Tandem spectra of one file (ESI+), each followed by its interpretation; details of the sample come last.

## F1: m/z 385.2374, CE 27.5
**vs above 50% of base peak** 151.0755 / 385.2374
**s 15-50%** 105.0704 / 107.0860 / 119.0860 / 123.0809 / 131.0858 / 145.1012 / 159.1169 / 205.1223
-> Composition C24H33O4+; not identified further.

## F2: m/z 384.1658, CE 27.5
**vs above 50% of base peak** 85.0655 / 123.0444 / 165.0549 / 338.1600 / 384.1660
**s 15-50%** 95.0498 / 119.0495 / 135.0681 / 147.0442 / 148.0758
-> Best ion formula, uncertain: C18H26NO8+. Likely class: Carboxylic acids and derivatives.

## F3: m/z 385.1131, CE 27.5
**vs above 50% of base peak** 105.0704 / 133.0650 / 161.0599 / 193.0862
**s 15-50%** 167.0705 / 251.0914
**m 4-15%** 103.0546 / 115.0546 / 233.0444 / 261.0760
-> C17H21O10+; most likely C17H20O10 as [M+H]+. No structure assigned.

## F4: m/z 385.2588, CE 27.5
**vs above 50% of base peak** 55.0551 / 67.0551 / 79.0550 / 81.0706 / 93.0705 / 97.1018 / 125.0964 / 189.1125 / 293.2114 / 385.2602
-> Main product ions: 293.2114 C18H29O3+, 125.0964 C8H13O+, 67.0551 C5H7+, 55.0551 C4H7+. Composition C21H37O6+; not identified further.

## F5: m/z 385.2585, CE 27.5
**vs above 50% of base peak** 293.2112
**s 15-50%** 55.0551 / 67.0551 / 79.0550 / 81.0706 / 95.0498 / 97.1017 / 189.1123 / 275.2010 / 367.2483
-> Peaks explained: 293.2112 C18H29O3+, 55.0551 C4H7+. Composition C21H37O6+; not identified further.

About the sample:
Species named by the depositors: Solanum nigrum
MS platform: Q Exactive
Data set: Reference metabolome of Solanum nigrum, several tissues, redundant spectra removed
